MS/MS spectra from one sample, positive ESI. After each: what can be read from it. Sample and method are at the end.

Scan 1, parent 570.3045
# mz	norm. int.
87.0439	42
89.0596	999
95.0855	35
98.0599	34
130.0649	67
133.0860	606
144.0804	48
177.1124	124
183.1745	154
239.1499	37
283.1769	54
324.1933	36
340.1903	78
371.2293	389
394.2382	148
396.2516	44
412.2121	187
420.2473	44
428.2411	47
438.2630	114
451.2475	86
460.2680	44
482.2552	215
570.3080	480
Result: Composition C30H45NNaO8+; not identified further. This ion alone may not settle the call. Confidence 0.91. Retention time: 9.3 min.
Peak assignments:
87.0439: C4H7O2+
130.0649: C9H8N+
144.0804: C10H10N+
183.1745: C12H23O+
340.1903: C21H26NO3+
394.2382: C25H32NO3+
396.2516: C23H35NNaO3+
412.2121: C24H30NO5+
428.2411: C23H35NNaO5+
482.2552: C28H36NO6+
570.3080: C30H45NNaO8+ (precursor)

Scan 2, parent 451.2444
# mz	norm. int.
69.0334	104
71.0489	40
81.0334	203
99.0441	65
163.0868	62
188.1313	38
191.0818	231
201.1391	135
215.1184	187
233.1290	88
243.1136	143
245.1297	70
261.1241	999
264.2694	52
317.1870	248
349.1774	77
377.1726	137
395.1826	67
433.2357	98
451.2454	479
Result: Composition C23H35N2O7+; not identified further. Confidence 0.98. Retention time: 9.3 min.
Peak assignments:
69.0334: C4H5O+
81.0334: C5H5O+
99.0441: C5H7O2+
163.0868: C9H11N2O+
191.0818: C10H11N2O2+
201.1391: C13H17N2+
215.1184: C13H15N2O+
233.1290: C13H17N2O2+
243.1136: C14H15N2O2+
261.1241: C14H17N2O3+
317.1870: C18H25N2O3+
349.1774: C18H25N2O5+
395.1826: C19H27N2O7+
451.2454: C23H35N2O7+ (precursor)

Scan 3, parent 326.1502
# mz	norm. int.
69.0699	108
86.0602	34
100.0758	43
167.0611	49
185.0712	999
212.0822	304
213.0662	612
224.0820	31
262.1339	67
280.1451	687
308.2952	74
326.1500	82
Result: Likely formula C18H19N3O3 ([M+H]+, ion C18H20N3O3+). Confidence 0.99. Retention time: 9.3 min.
Peak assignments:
69.0699: C5H9+
100.0758: C5H10NO+
167.0611: C11H7N2+
185.0712: C11H9N2O+
212.0822: C12H10N3O+
213.0662: C12H9N2O2+
262.1339: C17H16N3+
280.1451: C17H18N3O+
326.1500: C18H20N3O3+ (precursor)

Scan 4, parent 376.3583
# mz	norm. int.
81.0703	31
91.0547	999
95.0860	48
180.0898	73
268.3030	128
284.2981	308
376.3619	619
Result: No confident match or formula. Retention time: 9.3 min.

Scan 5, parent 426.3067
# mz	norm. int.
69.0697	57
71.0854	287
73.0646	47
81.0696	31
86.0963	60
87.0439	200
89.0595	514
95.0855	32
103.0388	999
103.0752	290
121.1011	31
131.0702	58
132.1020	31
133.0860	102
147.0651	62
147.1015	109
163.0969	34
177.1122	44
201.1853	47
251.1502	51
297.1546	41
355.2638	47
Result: Likely formula C20H40O8 ([M+NH4]+, ion C20H44NO8+). Likely class: Carboxylic acids and derivatives. Confidence 0.96. Retention time: 9.4 min.
Peak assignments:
69.0697: C5H9+
71.0854: C5H11+
73.0646: C4H9O+
87.0439: C4H7O2+
89.0595: C4H9O2+
103.0388: C4H7O3+
103.0752: C5H11O2+
131.0702: C6H11O3+
133.0860: C6H13O3+
147.0651: C6H11O4+
147.1015: C7H15O3+
177.1122: C8H17O4+
201.1853: C12H25O2+
297.1546: C12H25O8+

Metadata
Organism or sample type: Burkholderia
MS platform: Orbitrap ID-X
Extract: butanol
Medium: 2S4G
Method: Orbitrap ID-X LC-MS/MS
Dataset: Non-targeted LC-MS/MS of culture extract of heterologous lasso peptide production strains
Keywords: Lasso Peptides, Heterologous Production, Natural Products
